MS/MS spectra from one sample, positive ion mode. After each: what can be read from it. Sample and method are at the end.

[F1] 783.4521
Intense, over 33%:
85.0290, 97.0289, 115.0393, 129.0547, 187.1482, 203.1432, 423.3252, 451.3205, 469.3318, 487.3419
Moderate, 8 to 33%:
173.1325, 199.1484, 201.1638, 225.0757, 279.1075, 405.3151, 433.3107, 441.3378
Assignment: C41H67O14+; most likely C41H66O14 as [M+H]+. No structure assigned. Class: Prenol lipids. (p = 0.98). Retention time: 306 s.
Peaks: 85.0290 = C4H5O2+; 97.0289 = C5H5O2+; 115.0393 = C5H7O3+; 129.0547 = C6H9O3+; 173.1325 = C13H17+; 187.1482 = C14H19+; 199.1484 = C15H19+; 201.1638 = C15H21+; 203.1432 = C14H19O+; 225.0757 = C11H13O5+; 279.1075 = C11H19O8+; 405.3151 = C29H41O+; 423.3252 = C29H43O2+; 441.3378 = C29H45O3+; 451.3205 = C30H43O3+; 469.3318 = C30H45O4+; 487.3419 = C30H47O5+

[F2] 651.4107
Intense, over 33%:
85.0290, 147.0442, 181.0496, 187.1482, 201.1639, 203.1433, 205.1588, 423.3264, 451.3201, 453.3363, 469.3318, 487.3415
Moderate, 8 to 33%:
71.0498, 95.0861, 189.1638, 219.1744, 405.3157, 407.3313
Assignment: C36H59O10+; most likely C36H58O10 as [M+H]+. No structure assigned. (p = 0.97). Retention time: 312 s.
Candidates for C36H58O10 [M+H]+, with the chance of each: CC1OC(OC(=O)C23CCC(C)(C)C(O)C2C2=CCC4C5(C)CC(O)C(O)C(C)(CO)C5CCC4(C)C2(C)CC3)C(O)C(O)C1O (in silico) 9%; CC1OC(OC2C(O)CC3(C)C(CCC4(C)C3CC=C3C5CC(C)(C)CCC5(C(=O)O)C(O)CC34C)C2(C)CO)C(O)C(O)C1O 4%; other 87%
Peaks: 71.0498 = C4H7O+; 85.0290 = C4H5O2+; 95.0861 = C7H11+; 147.0442 = C9H7O2+; 181.0496 = C9H9O4+; 187.1482 = C14H19+; 189.1638 = C14H21+; 201.1639 = C15H21+; 203.1433 = C14H19O+; 205.1588 = C14H21O+; 219.1744 = C15H23O+; 407.3313 = C29H43O+; 423.3264 = C29H43O2+; 453.3363 = C30H45O3+ (C6H14O7 lost); 469.3318 = C30H45O4+ (C6H14O6 lost); 487.3415 = C30H47O5+ (C6H12O5 lost)

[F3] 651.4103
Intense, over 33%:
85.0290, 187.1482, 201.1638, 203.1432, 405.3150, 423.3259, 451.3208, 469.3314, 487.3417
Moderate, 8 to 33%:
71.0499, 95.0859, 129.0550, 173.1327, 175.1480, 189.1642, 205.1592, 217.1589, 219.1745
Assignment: C36H59O10+; most likely C36H58O10 as [M+H]+. No structure assigned. (p = 0.99). Retention time: 314 s.
Candidates for C36H58O10 [M+H]+, with the chance of each: CC1OC(OC(=O)C23CCC(C)(C)C(O)C2C2=CCC4C5(C)CC(O)C(O)C(C)(CO)C5CCC4(C)C2(C)CC3)C(O)C(O)C1O (in silico) 9%; CC1OC(OC2C(O)CC3(C)C(CCC4(C)C3CC=C3C5CC(C)(C)CCC5(C(=O)O)C(O)CC34C)C2(C)CO)C(O)C(O)C1O 4%; other 87%
Peaks: 71.0499 = C4H7O+; 85.0290 = C4H5O2+; 95.0859 = C7H11+; 129.0550 = C6H9O3+; 173.1327 = C13H17+; 175.1480 = C13H19+; 187.1482 = C14H19+; 189.1642 = C14H21+; 201.1638 = C15H21+; 203.1432 = C14H19O+; 205.1592 = C14H21O+; 217.1589 = C15H21O+; 219.1745 = C15H23O+; 423.3259 = C29H43O2+; 469.3314 = C30H45O4+ (C6H14O6 lost); 487.3417 = C30H47O5+ (C6H12O5 lost)

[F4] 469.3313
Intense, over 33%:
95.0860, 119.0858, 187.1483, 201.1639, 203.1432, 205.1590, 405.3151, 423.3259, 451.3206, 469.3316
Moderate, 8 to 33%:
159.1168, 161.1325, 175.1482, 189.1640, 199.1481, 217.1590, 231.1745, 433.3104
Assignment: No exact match. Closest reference: a known compound, C=C(C)C1CCC2(C(=O)O)CCC3(C)C(CCC4C5(C)CCC(=O)C(C)(C)C5C(O)CC43C)C12 ([M+H]+ 471.3469), shifted by -2.0157 (-H2). So [M+H]+ of C30H44O4. The link is tentative. Co-elutes with F1, which gives this ion as a fragment: possibly formed in the source. Retention time: 305 s.
Peaks: 95.0860 = C7H11+; 119.0858 = C9H11+; 159.1168 = C12H15+; 161.1325 = C12H17+; 175.1482 = C13H19+; 187.1483 = C14H19+; 189.1640 = C14H21+; 199.1481 = C15H19+; 201.1639 = C15H21+; 203.1432 = C14H19O+; 205.1590 = C14H21O+; 217.1590 = C15H21O+; 231.1745 = C16H23O+; 405.3151 = C29H41O+ (CH2O2 + H2O lost); 433.3104 = C30H41O2+ (2 H2O lost); 451.3206 = C30H43O3+ (H2O lost); 469.3316 = C30H45O4+ precursor

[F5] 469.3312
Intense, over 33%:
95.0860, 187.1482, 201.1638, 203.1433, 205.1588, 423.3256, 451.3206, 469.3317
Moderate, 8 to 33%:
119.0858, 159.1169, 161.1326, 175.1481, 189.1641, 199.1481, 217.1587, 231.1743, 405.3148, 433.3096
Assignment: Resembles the [M+H-H2O]+ spectrum of Asiatic Acid (CC1CCC2(C(=O)O)CCC3(C)C(=CCC4C5(C)CC(O)C(O)C(C)(CO)C5CCC43C)C2C1C, m/z 471.3469); the precursor differs by -H2. That gives C30H45O4+. The formula is firmer than the structure. Possibly an in-source product of F1. Retention time: 306 s.
Peaks: 95.0860 = C7H11+; 119.0858 = C9H11+; 159.1169 = C12H15+; 161.1326 = C12H17+; 175.1481 = C13H19+; 187.1482 = C14H19+; 189.1641 = C14H21+; 199.1481 = C15H19+; 201.1638 = C15H21+; 203.1433 = C14H19O+; 205.1588 = C14H21O+; 217.1587 = C15H21O+; 405.3148 = C29H41O+ (CH2O2 + H2O lost); 423.3256 = C29H43O2+ (CH2O2 lost); 433.3096 = C30H41O2+ (2 H2O lost); 451.3206 = C30H43O3+ (H2O lost); 469.3317 = C30H45O4+ precursor

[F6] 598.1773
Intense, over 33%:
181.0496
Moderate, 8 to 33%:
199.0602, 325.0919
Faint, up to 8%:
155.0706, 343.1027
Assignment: Ion formula C26H32NO15+; adduct and structure open. (p = 0.99). Retention time: 312 s.
Peaks: 181.0496 = C9H9O4+; 199.0602 = C9H11O5+; 325.0919 = C15H17O8+; 343.1027 = C15H19O9+

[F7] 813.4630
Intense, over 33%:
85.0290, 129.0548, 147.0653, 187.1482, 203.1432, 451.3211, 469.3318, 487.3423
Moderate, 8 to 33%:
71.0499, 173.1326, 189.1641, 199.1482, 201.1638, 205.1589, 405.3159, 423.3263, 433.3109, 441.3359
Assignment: C42H69O15+; most likely C42H68O15 as [M+H]+. No structure assigned. (p = 0.99). Retention time: 305 s.
Peaks: 71.0499 = C4H7O+; 85.0290 = C4H5O2+; 129.0548 = C6H9O3+; 147.0653 = C6H11O4+; 173.1326 = C13H17+; 187.1482 = C14H19+; 189.1641 = C14H21+; 199.1482 = C15H19+; 201.1638 = C15H21+; 203.1432 = C14H19O+; 205.1589 = C14H21O+; 405.3159 = C29H41O+; 423.3263 = C29H43O2+; 433.3109 = C30H41O2+; 441.3359 = C29H45O3+; 451.3211 = C30H43O3+; 469.3318 = C30H45O4+; 487.3423 = C30H47O5+

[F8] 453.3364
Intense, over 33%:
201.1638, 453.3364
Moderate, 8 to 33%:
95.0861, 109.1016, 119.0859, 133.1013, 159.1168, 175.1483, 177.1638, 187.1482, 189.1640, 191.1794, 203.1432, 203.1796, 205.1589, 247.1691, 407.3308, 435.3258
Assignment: Ion formula C30H45O3+; adduct and structure open. Possibly formed in the source. (p = 1.00). Retention time: 313 s.
Peaks: 95.0861 = C7H11+; 109.1016 = C8H13+; 119.0859 = C9H11+; 133.1013 = C10H13+; 159.1168 = C12H15+; 175.1483 = C13H19+; 177.1638 = C13H21+; 187.1482 = C14H19+; 189.1640 = C14H21+; 191.1794 = C14H23+; 201.1638 = C15H21+; 203.1432 = C14H19O+; 203.1796 = C15H23+; 205.1589 = C14H21O+; 247.1691 = C16H23O2+; 407.3308 = C29H43O+ (CH2O2 lost); 435.3258 = C30H43O2+ (H2O lost); 453.3364 = C30H45O3+ precursor

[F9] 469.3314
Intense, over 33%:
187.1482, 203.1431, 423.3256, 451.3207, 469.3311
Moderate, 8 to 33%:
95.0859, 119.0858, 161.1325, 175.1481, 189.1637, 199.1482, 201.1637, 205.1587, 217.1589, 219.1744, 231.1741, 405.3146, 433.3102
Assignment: Level 3: related to the [M+H]+ ion of Hederagenin, CC1(C)CCC2(C(=O)O)CCC3(C)C(=CCC4C5(C)CCC(O)C(C)(CO)C5CCC43C)C2C1, with -H4 (-4.0313 Da). That gives C30H44O4 ([M+H]+). The formula is firmer than the structure. Co-elutes with F3, which gives this ion as a fragment: possibly formed in the source. Retention time: 314 s.
Peaks: 95.0859 = C7H11+; 119.0858 = C9H11+; 161.1325 = C12H17+; 175.1481 = C13H19+; 187.1482 = C14H19+; 189.1637 = C14H21+; 199.1482 = C15H19+; 201.1637 = C15H21+; 203.1431 = C14H19O+; 205.1587 = C14H21O+; 217.1589 = C15H21O+; 219.1744 = C15H23O+; 423.3256 = C29H43O2+ (CH2O2 lost); 433.3102 = C30H41O2+ (2 H2O lost); 451.3207 = C30H43O3+ (H2O lost); 469.3311 = C30H45O4+ precursor

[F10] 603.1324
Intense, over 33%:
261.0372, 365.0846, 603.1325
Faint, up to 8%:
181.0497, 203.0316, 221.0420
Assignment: C26H28NaO15+; most likely C26H28O15 as [M+Na]+. No structure assigned. (p = 1.00). Retention time: 311 s.
Peaks: 181.0497 = C9H9O4+; 261.0372 = C11H10NaO6+; 365.0846 = C15H18NaO9+; 603.1325 = C26H28NaO15+ precursor

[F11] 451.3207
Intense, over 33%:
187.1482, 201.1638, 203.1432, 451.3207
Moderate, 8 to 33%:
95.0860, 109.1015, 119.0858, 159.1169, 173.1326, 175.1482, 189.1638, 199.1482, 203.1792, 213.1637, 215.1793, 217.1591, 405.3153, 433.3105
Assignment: Tentative: Dysolenticin B (C30H42O3, [M+H]+), CC(C)=CC1C=C(C2CCC3(C)C4=CCC5C(C)(C)C(=O)CCC5(C)C4CCC23C)C(=O)O1, or a close isomer. Co-elutes with F5, which gives this ion as a fragment: possibly formed in the source. Retention time: 306 s.
Peaks: 119.0858 = C9H11+; 159.1169 = C12H15+; 173.1326 = C13H17+; 175.1482 = C13H19+; 187.1482 = C14H19+; 189.1638 = C14H21+; 199.1482 = C15H19+; 201.1638 = C15H21+; 203.1792 = C15H23+; 213.1637 = C16H21+; 215.1793 = C16H23+; 217.1591 = C15H21O+; 405.3153 = C29H41O+ (CH2O2 lost); 433.3105 = C30H41O2+ (H2O lost); 451.3207 = C30H43O3+ precursor

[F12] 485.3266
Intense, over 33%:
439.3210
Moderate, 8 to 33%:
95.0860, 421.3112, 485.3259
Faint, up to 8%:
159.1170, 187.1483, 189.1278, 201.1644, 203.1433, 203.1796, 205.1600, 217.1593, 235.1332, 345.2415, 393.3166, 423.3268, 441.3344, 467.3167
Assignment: Ion formula C30H45O5+; adduct and structure open. (p = 1.00). Retention time: 311 s.
Peaks: 95.0860 = C7H11+; 187.1483 = C14H19+; 203.1433 = C14H19O+; 235.1332 = C14H19O3+; 421.3112 = C29H41O2+ (CH2O2 + H2O lost); 423.3268 = C29H43O2+ (CH2O3 lost); 439.3210 = C29H43O3+ (CH2O2 lost); 467.3167 = C30H43O4+ (H2O lost); 485.3259 = C30H45O5+ precursor

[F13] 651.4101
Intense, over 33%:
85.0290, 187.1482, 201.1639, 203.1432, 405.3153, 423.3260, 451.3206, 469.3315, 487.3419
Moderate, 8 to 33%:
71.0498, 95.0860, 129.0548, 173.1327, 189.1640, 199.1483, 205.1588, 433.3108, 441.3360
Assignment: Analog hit: 3-(Hexopyranosyloxy)-2,6,23-trihydroxyolean-12-en-28-oic acid | CC1(C)CCC2(C(=O)O)CCC3(C)C(=CCC4C5(C)CC(O)C(OC6OC(CO)C(O)C(O)C6O)C(C)(CO)C5C(O)CC43C)C2C1 | [M+H]+ | delta -15.9949 | -O. That gives C36H58O10 ([M+H]+). The link is tentative. Retention time: 306 s.
Peaks: 95.0860 = C7H11+; 173.1327 = C13H17+; 187.1482 = C14H19+; 189.1640 = C14H21+; 199.1483 = C15H19+; 201.1639 = C15H21+; 203.1432 = C14H19O+; 423.3260 = C29H43O2+; 441.3360 = C29H45O3+; 469.3315 = C30H45O4+ (C6H14O6 lost); 487.3419 = C30H47O5+ (C6H12O5 lost)

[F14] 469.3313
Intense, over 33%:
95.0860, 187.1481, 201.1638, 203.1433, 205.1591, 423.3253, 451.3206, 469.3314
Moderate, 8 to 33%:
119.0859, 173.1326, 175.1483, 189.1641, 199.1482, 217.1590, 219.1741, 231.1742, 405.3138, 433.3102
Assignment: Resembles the [M+H-H2O]+ spectrum of Asiatic Acid (CC1CCC2(C(=O)O)CCC3(C)C(=CCC4C5(C)CC(O)C(O)C(C)(CO)C5CCC43C)C2C1C, m/z 471.3469); the precursor differs by -H2. That gives C30H45O4+. The formula is firmer than the structure. Retention time: 310 s.
Peaks: 95.0860 = C7H11+; 119.0859 = C9H11+; 173.1326 = C13H17+; 175.1483 = C13H19+; 187.1481 = C14H19+; 189.1641 = C14H21+; 199.1482 = C15H19+; 201.1638 = C15H21+; 203.1433 = C14H19O+; 205.1591 = C14H21O+; 217.1590 = C15H21O+; 219.1741 = C15H23O+; 423.3253 = C29H43O2+ (CH2O2 lost); 433.3102 = C30H41O2+ (2 H2O lost); 451.3206 = C30H43O3+ (H2O lost); 469.3314 = C30H45O4+ precursor

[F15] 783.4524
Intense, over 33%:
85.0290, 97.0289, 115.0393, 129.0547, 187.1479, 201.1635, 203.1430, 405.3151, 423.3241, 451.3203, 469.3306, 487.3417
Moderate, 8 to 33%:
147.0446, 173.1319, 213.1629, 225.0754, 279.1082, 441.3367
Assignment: C41H67O14+; most likely C41H66O14 as [M+H]+. No structure assigned. Class: Prenol lipids. (p = 0.98). Retention time: 307 s.
Peaks: 85.0290 = C4H5O2+; 97.0289 = C5H5O2+; 115.0393 = C5H7O3+; 129.0547 = C6H9O3+; 147.0446 = C9H7O2+; 173.1319 = C13H17+; 187.1479 = C14H19+; 201.1635 = C15H21+; 203.1430 = C14H19O+; 225.0754 = C11H13O5+; 279.1082 = C11H19O8+; 405.3151 = C29H41O+; 441.3367 = C29H45O3+; 451.3203 = C30H43O3+; 469.3306 = C30H45O4+; 487.3417 = C30H47O5+

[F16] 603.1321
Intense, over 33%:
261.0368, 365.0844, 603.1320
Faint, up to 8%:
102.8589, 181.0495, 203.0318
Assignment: C26H28NaO15+; most likely C26H28O15 as [M+Na]+. No structure assigned. (p = 1.00). Retention time: 313 s.
Peaks: 181.0495 = C9H9O4+; 261.0368 = C11H10NaO6+; 365.0844 = C15H18NaO9+; 603.1320 = C26H28NaO15+ precursor

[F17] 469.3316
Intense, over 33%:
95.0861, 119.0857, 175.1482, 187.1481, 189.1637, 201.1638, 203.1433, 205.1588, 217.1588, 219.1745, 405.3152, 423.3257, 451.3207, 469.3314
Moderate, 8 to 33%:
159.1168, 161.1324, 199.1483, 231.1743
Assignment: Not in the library, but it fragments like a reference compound (C=C(C)C1CCC2(C(=O)O)CCC3(C)C(CCC4C5(C)CCC(=O)C(C)(C)C5C(O)CC43C)C12) offset by -2.0157 = -H2. So [M+H]+ of C30H44O4. The formula is firmer than the structure. Retention time: 312 s.
Peaks: 95.0861 = C7H11+; 119.0857 = C9H11+; 159.1168 = C12H15+; 161.1324 = C12H17+; 175.1482 = C13H19+; 187.1481 = C14H19+; 189.1637 = C14H21+; 199.1483 = C15H19+; 201.1638 = C15H21+; 203.1433 = C14H19O+; 205.1588 = C14H21O+; 217.1588 = C15H21O+; 219.1745 = C15H23O+; 231.1743 = C16H23O+; 405.3152 = C29H41O+ (CH2O2 + H2O lost); 451.3207 = C30H43O3+ (H2O lost); 469.3314 = C30H45O4+ precursor

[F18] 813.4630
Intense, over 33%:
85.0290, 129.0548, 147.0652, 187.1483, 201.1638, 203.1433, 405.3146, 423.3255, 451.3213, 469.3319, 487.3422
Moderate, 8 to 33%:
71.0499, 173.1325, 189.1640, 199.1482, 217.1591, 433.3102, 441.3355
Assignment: C42H69O15+; most likely C42H68O15 as [M+H]+. No structure assigned. (p = 0.99). Retention time: 308 s.
Peaks: 71.0499 = C4H7O+; 85.0290 = C4H5O2+; 129.0548 = C6H9O3+; 147.0652 = C6H11O4+; 173.1325 = C13H17+; 187.1483 = C14H19+; 189.1640 = C14H21+; 199.1482 = C15H19+; 201.1638 = C15H21+; 203.1433 = C14H19O+; 217.1591 = C15H21O+; 405.3146 = C29H41O+; 423.3255 = C29H43O2+; 433.3102 = C30H41O2+; 451.3213 = C30H43O3+; 469.3319 = C30H45O4+; 487.3422 = C30H47O5+

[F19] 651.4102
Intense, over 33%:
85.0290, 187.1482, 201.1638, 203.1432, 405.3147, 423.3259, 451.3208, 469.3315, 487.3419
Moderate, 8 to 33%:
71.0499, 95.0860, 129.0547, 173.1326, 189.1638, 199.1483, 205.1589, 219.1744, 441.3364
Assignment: C36H59O10+; most likely C36H58O10 as [M+H]+. No structure assigned. (p = 0.99). Retention time: 308 s.
Candidates for C36H58O10 [M+H]+, with the chance of each: CC1OC(OC(=O)C23CCC(C)(C)C(O)C2C2=CCC4C5(C)CC(O)C(O)C(C)(CO)C5CCC4(C)C2(C)CC3)C(O)C(O)C1O (in silico) 9%; CC1OC(OC2C(O)CC3(C)C(CCC4(C)C3CC=C3C5CC(C)(C)CCC5(C(=O)O)C(O)CC34C)C2(C)CO)C(O)C(O)C1O 4%; other 87%
Peaks: 71.0499 = C4H7O+; 85.0290 = C4H5O2+; 95.0860 = C7H11+; 129.0547 = C6H9O3+; 173.1326 = C13H17+; 187.1482 = C14H19+; 189.1638 = C14H21+; 199.1483 = C15H19+; 201.1638 = C15H21+; 203.1432 = C14H19O+; 205.1589 = C14H21O+; 219.1744 = C15H23O+; 423.3259 = C29H43O2+; 441.3364 = C29H45O3+; 469.3315 = C30H45O4+ (C6H14O6 lost); 487.3419 = C30H47O5+ (C6H12O5 lost)

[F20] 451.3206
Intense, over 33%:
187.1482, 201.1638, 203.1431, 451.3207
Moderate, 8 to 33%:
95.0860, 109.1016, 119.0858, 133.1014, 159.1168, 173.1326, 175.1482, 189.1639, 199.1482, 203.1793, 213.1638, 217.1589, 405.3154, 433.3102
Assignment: Tentative: Dysolenticin B (C30H42O3, [M+H]+), O1C(=O)C(C2CCC3(C)C4=CCC5C(C)(C)C(=O)CCC5(C)C4CCC23C)=CC1C=C(C)C, or a close isomer. May be an in-source fragment of F14. Retention time: 308 s.
Peaks: 119.0858 = C9H11+; 133.1014 = C10H13+; 159.1168 = C12H15+; 173.1326 = C13H17+; 175.1482 = C13H19+; 187.1482 = C14H19+; 189.1639 = C14H21+; 199.1482 = C15H19+; 201.1638 = C15H21+; 203.1793 = C15H23+; 213.1638 = C16H21+; 217.1589 = C15H21O+; 405.3154 = C29H41O+ (CH2O2 lost); 433.3102 = C30H41O2+ (H2O lost); 451.3207 = C30H43O3+ precursor

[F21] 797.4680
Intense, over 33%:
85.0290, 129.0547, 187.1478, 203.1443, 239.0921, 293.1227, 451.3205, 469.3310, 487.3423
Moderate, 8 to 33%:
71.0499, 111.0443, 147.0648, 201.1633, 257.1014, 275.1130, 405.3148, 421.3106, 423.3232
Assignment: C42H69O14+; most likely C42H68O14 as [M+H]+. No structure assigned. (p = 0.98). Retention time: 307 s.
Peaks: 71.0499 = C4H7O+; 85.0290 = C4H5O2+; 111.0443 = C6H7O2+; 129.0547 = C6H9O3+; 147.0648 = C6H11O4+; 187.1478 = C14H19+; 201.1633 = C15H21+; 203.1443 = C14H19O+; 239.0921 = C12H15O5+; 257.1014 = C12H17O6+; 275.1130 = C12H19O7+; 293.1227 = C12H21O8+; 405.3148 = C29H41O+; 421.3106 = C29H41O2+; 451.3205 = C30H43O3+; 469.3310 = C30H45O4+; 487.3423 = C30H47O5+

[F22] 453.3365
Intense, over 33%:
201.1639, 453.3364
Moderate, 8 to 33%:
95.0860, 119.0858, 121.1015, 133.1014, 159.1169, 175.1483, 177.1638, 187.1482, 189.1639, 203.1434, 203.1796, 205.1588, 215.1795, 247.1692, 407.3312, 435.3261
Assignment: Ion formula C30H45O3+; adduct and structure open. Possibly formed in the source. (p = 1.00). Retention time: 312 s.
Peaks: 95.0860 = C7H11+; 119.0858 = C9H11+; 121.1015 = C9H13+; 133.1014 = C10H13+; 159.1169 = C12H15+; 175.1483 = C13H19+; 177.1638 = C13H21+; 187.1482 = C14H19+; 189.1639 = C14H21+; 201.1639 = C15H21+; 203.1434 = C14H19O+; 203.1796 = C15H23+; 205.1588 = C14H21O+; 215.1795 = C16H23+; 247.1692 = C16H23O2+; 407.3312 = C29H43O+ (CH2O2 lost); 435.3261 = C30H43O2+ (H2O lost); 453.3364 = C30H45O3+ precursor

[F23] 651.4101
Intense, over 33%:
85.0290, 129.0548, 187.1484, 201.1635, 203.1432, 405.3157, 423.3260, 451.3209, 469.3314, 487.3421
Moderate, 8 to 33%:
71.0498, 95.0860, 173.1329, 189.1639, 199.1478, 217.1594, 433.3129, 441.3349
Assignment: C36H59O10+; most likely C36H58O10 as [M+H]+. No structure assigned. (p = 0.99). Retention time: 309 s.
Candidates for C36H58O10 [M+H]+, with the chance of each: CC1OC(OC(=O)C23CCC(C)(C)C(O)C2C2=CCC4C5(C)CC(O)C(O)C(C)(CO)C5CCC4(C)C2(C)CC3)C(O)C(O)C1O (in silico) 9%; CC1OC(OC2C(O)CC3(C)C(CCC4(C)C3CC=C3C5CC(C)(C)CCC5(C(=O)O)C(O)CC34C)C2(C)CO)C(O)C(O)C1O 4%; other 87%
Peaks: 71.0498 = C4H7O+; 85.0290 = C4H5O2+; 95.0860 = C7H11+; 129.0548 = C6H9O3+; 173.1329 = C13H17+; 187.1484 = C14H19+; 189.1639 = C14H21+; 199.1478 = C15H19+; 201.1635 = C15H21+; 203.1432 = C14H19O+; 217.1594 = C15H21O+; 423.3260 = C29H43O2+; 469.3314 = C30H45O4+ (C6H14O6 lost); 487.3421 = C30H47O5+ (C6H12O5 lost)

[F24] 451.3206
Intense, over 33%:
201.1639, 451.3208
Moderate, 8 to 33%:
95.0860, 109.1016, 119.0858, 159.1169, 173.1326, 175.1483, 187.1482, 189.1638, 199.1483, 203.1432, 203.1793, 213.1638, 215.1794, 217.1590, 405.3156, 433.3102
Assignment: Ion formula C30H43O3+; adduct and structure open. (p = 1.00). Retention time: 310 s.
Peaks: 95.0860 = C7H11+; 109.1016 = C8H13+; 119.0858 = C9H11+; 159.1169 = C12H15+; 173.1326 = C13H17+; 175.1483 = C13H19+; 187.1482 = C14H19+; 189.1638 = C14H21+; 199.1483 = C15H19+; 201.1639 = C15H21+; 203.1432 = C14H19O+; 203.1793 = C15H23+; 213.1638 = C16H21+; 215.1794 = C16H23+; 217.1590 = C15H21O+; 405.3156 = C29H41O+ (CH2O2 lost); 433.3102 = C30H41O2+ (H2O lost); 451.3208 = C30H43O3+ precursor

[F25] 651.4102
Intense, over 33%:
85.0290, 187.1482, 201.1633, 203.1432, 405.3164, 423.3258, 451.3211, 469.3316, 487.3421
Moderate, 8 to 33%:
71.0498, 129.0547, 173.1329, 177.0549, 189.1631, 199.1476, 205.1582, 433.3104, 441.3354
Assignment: C36H59O10+; most likely C36H58O10 as [M+H]+. No structure assigned. (p = 0.99). Retention time: 311 s.
Candidates for C36H58O10 [M+H]+, with the chance of each: CC1OC(OC(=O)C23CCC(C)(C)C(O)C2C2=CCC4C5(C)CC(O)C(O)C(C)(CO)C5CCC4(C)C2(C)CC3)C(O)C(O)C1O (in silico) 9%; CC1OC(OC2C(O)CC3(C)C(CCC4(C)C3CC=C3C5CC(C)(C)CCC5(C(=O)O)C(O)CC34C)C2(C)CO)C(O)C(O)C1O 4%; other 87%
Peaks: 71.0498 = C4H7O+; 85.0290 = C4H5O2+; 129.0547 = C6H9O3+; 173.1329 = C13H17+; 177.0549 = C10H9O3+; 187.1482 = C14H19+; 199.1476 = C15H19+; 201.1633 = C15H21+; 203.1432 = C14H19O+; 205.1582 = C14H21O+; 423.3258 = C29H43O2+; 469.3316 = C30H45O4+ (C6H14O6 lost); 487.3421 = C30H47O5+ (C6H12O5 lost)

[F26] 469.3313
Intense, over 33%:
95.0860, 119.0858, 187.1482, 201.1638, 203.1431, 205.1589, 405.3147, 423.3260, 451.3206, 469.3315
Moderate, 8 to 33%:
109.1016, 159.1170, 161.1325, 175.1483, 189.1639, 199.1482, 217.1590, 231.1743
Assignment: Level 3: related to the [M+H-H2O]+ ion of Asiatic Acid, CC1CCC2(C(=O)O)CCC3(C)C(=CCC4C5(C)CC(O)C(O)C(C)(CO)C5CCC43C)C2C1C, with -H2 (-2.0157 Da). Ion formula C30H45O4+. The formula is firmer than the structure. Co-elutes with F21, which gives this ion as a fragment: possibly formed in the source. Retention time: 308 s.
Peaks: 95.0860 = C7H11+; 109.1016 = C8H13+; 119.0858 = C9H11+; 159.1170 = C12H15+; 161.1325 = C12H17+; 175.1483 = C13H19+; 187.1482 = C14H19+; 189.1639 = C14H21+; 199.1482 = C15H19+; 201.1638 = C15H21+; 203.1431 = C14H19O+; 205.1589 = C14H21O+; 217.1590 = C15H21O+; 405.3147 = C29H41O+ (CH2O2 + H2O lost); 423.3260 = C29H43O2+ (CH2O2 lost); 451.3206 = C30H43O3+ (H2O lost); 469.3315 = C30H45O4+ precursor

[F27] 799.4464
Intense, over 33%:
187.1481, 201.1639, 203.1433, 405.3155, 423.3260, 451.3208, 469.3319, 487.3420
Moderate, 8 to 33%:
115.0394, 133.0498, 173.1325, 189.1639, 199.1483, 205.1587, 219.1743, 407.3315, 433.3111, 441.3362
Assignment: C41H67O15+; most likely C41H66O15 as [M+H]+. No structure assigned. (p = 0.96). Retention time: 306 s.
Peaks: 115.0394 = C5H7O3+; 133.0498 = C5H9O4+; 173.1325 = C13H17+; 187.1481 = C14H19+; 189.1639 = C14H21+; 199.1483 = C15H19+; 201.1639 = C15H21+; 203.1433 = C14H19O+; 205.1587 = C14H21O+; 219.1743 = C15H23O+; 405.3155 = C29H41O+; 407.3315 = C29H43O+; 423.3260 = C29H43O2+; 433.3111 = C30H41O2+; 441.3362 = C29H45O3+; 451.3208 = C30H43O3+; 469.3319 = C30H45O4+; 487.3420 = C30H47O5+

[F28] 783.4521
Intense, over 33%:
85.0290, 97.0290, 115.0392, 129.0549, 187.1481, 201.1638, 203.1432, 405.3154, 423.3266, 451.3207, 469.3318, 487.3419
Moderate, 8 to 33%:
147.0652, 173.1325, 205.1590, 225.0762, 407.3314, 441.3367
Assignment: C41H67O14+; most likely C41H66O14 as [M+H]+. No structure assigned. Class: Prenol lipids. (p = 0.98). Retention time: 308 s.
Peaks: 85.0290 = C4H5O2+; 97.0290 = C5H5O2+; 115.0392 = C5H7O3+; 129.0549 = C6H9O3+; 147.0652 = C6H11O4+; 173.1325 = C13H17+; 187.1481 = C14H19+; 201.1638 = C15H21+; 203.1432 = C14H19O+; 205.1590 = C14H21O+; 225.0762 = C11H13O5+; 405.3154 = C29H41O+; 407.3314 = C29H43O+; 423.3266 = C29H43O2+; 441.3367 = C29H45O3+; 451.3207 = C30H43O3+; 469.3318 = C30H45O4+; 487.3419 = C30H47O5+

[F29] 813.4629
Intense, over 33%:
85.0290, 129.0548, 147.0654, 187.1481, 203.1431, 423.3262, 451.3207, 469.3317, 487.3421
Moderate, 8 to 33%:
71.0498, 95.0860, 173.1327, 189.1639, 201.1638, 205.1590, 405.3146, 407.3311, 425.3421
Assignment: C42H69O15+; most likely C42H68O15 as [M+H]+. No structure assigned. (p = 0.99). Retention time: 309 s.
Peaks: 71.0498 = C4H7O+; 85.0290 = C4H5O2+; 95.0860 = C7H11+; 129.0548 = C6H9O3+; 147.0654 = C6H11O4+; 173.1327 = C13H17+; 187.1481 = C14H19+; 189.1639 = C14H21+; 201.1638 = C15H21+; 203.1431 = C14H19O+; 205.1590 = C14H21O+; 405.3146 = C29H41O+; 407.3311 = C29H43O+; 423.3262 = C29H43O2+; 425.3421 = C29H45O2+; 451.3207 = C30H43O3+; 469.3317 = C30H45O4+; 487.3421 = C30H47O5+

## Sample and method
Sample origin: Euthamia graminifolia
Acquired on: Orbitrap Fusion
Setting: botanical garden, adult live plants
Material: stem
Title: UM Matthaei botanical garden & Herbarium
Keywords: Plant peptides
